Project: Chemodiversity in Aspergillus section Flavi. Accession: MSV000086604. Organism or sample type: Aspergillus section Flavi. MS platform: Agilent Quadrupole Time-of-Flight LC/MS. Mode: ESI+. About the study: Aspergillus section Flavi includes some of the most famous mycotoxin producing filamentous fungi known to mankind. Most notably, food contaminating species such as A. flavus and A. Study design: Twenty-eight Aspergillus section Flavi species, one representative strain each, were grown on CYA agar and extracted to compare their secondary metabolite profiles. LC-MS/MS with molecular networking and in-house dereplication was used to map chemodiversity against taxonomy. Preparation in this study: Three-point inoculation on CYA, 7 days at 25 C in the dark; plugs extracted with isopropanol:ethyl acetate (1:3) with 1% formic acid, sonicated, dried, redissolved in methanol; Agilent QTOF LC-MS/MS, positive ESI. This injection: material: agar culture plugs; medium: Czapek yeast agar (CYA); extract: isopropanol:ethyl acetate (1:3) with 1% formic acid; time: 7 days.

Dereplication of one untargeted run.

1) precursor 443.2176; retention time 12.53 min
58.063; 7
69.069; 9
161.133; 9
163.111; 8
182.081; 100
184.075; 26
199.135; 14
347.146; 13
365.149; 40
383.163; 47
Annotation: The ion is C24H31N2O6+.

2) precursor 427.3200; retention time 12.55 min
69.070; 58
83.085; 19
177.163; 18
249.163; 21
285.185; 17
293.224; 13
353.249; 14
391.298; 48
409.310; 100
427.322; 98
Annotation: The ion is C28H43O3+.

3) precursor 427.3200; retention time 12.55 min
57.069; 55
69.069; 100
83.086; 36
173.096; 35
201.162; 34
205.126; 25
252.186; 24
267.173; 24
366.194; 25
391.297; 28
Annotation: The ion is C28H43O3+.

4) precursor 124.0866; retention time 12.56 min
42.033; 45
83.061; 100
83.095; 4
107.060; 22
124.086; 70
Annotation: The ion is C6H10N3+.

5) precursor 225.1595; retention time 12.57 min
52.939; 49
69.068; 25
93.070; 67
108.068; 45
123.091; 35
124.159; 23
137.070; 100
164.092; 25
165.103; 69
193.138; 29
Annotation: The ion is C12H21N2O2+.
Chance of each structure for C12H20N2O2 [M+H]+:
- Aspergillic acid, CCC(C)c1cnc(CC(C)C)c(=O)n1O, p=19%
- Neoaspergillic acid, CC(C)Cc1ncc(CC(C)C)[n+]([O-])c1O, p=5%
- something else, p=76%

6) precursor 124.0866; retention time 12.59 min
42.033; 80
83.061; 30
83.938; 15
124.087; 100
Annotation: The ion is C6H10N3+.

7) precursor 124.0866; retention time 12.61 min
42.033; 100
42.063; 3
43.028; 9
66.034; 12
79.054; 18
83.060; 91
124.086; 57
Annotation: The ion is C6H10N3+.

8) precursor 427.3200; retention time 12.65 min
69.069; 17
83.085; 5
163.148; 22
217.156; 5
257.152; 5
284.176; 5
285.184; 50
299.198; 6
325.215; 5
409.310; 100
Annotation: The ion is C28H43O3+. Class: Steroids and steroid derivatives.

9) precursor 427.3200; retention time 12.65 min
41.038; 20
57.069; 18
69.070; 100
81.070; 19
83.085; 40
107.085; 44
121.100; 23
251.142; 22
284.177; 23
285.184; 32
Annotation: Ion C28H43O3+, likely [M+H]+ of C28H42O3; structure open.

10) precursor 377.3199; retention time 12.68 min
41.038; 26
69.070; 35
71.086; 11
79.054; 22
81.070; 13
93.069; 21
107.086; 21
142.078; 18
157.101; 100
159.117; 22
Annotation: The ion is C28H41+.
Chance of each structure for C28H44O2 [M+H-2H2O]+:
- CC1=C(C=CC2=CCCC3(C)C2CCC3C(C)C=CC(C)C(C)C)CC(O)CC1O, p=6%
- CC(C)C(C)C=CC(C)C1CCC2C3=C(CCC21C)C1(C)CCC(O)CC1(O)C=C3 (in silico), p=5%
- something else, p=89%

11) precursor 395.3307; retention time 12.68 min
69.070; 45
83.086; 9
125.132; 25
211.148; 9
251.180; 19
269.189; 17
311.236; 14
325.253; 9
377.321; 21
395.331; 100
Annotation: The ion is C28H43O+. Class: Steroids and steroid derivatives.

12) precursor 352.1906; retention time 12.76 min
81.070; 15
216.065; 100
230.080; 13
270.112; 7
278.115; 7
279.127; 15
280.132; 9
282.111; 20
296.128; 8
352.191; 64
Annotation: The ion is C22H26NO3+.

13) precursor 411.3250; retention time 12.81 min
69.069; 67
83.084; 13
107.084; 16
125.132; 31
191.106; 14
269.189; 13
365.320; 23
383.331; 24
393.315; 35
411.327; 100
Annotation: The ion is C28H43O2+.

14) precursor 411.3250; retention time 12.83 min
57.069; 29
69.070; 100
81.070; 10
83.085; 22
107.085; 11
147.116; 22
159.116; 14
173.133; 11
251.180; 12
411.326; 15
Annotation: The ion is C28H43O2+.

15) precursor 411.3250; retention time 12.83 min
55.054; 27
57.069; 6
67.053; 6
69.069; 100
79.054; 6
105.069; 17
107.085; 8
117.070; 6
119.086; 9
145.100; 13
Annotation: The ion is C28H43O2+. Class: Steroids and steroid derivatives.
Chance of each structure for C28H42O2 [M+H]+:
- CC(C)C(C)C=CC(C)C1CCC2C3=CC(=O)C4(O)CC=CCC4(C)C3CCC21C, p=11%
- cyathisterone, CC(C)C(C)C=CC(C)C1CCC2C3=CC(=O)C4CC(=O)CCC4(C)C3CCC21C, p=7%
- something else, p=82%

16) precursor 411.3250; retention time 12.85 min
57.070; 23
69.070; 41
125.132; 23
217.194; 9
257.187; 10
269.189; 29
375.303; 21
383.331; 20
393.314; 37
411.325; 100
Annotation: The ion is C28H43O2+.

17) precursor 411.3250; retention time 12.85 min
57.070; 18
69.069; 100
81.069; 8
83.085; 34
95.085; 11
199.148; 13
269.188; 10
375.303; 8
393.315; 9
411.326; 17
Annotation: The ion is C28H43O2+.

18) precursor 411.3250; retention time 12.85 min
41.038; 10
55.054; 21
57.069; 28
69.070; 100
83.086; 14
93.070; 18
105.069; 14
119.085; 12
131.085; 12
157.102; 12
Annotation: The ion is C28H43O2+.
Chance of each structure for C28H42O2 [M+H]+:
- CC(C)C(C)C=CC(C)C1CCC2C3=CC(=O)C4(O)CC=CCC4(C)C3CCC21C, p=11%
- cyathisterone, CC(C)C(C)C=CC(C)C1CCC2C3=CC(=O)C4CC(=O)CCC4(C)C3CCC21C, p=7%
- something else, p=82%

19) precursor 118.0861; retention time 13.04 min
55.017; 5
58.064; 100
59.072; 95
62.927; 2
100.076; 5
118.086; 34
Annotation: The ion is C5H12NO2+.

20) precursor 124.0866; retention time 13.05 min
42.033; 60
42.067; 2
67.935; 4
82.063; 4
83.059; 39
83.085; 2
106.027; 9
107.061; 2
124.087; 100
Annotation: The ion is C6H10N3+.

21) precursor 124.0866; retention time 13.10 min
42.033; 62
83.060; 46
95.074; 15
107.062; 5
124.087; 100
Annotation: The ion is C6H10N3+.

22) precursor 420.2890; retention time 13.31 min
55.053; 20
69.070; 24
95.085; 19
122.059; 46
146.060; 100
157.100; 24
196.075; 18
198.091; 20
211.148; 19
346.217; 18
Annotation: Ion formula probably C28H38NO2+.

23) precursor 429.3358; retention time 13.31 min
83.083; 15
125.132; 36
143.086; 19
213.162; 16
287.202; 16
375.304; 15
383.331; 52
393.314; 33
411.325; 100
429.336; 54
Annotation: The ion is C28H45O3+.

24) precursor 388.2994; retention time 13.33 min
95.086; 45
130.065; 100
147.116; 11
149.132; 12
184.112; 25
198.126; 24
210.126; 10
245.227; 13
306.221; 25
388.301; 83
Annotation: The ion is C28H38N+.

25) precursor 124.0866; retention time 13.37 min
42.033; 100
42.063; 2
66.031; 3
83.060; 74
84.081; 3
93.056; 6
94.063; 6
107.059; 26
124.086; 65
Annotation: The ion is C6H10N3+.

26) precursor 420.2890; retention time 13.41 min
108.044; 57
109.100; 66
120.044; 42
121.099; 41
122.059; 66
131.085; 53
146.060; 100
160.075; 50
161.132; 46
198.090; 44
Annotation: Ion formula probably C28H38NO2+.

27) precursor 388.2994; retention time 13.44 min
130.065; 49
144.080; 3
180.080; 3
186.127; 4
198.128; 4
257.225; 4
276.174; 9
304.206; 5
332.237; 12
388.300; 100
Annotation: The ion is C28H38N+.

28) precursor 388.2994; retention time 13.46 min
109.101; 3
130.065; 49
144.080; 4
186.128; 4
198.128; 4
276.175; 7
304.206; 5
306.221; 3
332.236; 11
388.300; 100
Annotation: The ion is C28H38N+.

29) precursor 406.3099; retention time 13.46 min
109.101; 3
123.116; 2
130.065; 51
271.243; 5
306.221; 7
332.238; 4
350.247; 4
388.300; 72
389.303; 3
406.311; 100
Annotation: Ion C28H40NO+, likely [M+H]+ of C28H39NO; structure open.
Chance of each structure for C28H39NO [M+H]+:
- Nominine, C=C1CCC2(C)C(C)CCC(O)C2(CCC=C(C)C)C1Cc1c[nH]c2ccccc12, p=7%
- Aflavinine, CC(C)C1=C(c2c[nH]c3ccccc23)C2C(C)CCC3(C)C(C)CCC(O)C23CC1, p=3%
- something else, p=90%

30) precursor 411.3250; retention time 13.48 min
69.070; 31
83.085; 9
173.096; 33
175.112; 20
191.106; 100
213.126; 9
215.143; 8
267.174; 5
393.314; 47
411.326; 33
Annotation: Ion C28H43O2+, likely [M+H]+ of C28H42O2; structure open. Class: Steroids and steroid derivatives.
Chance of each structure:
- CC(C)C(C)C=CC(C)C1CCC2C3=C(CCC21C)C1(C)CCC(O)CC1=CC3=O as [M+H]+, p=44%
- Ergosterol peroxide, CC(C)C(C)C=CC(C)C1CCC2C1(C)CCC1C23C=CC2(CC(O)CCC12C)OO3 as [M+H-H2O]+, p=4%
- something else, p=52%
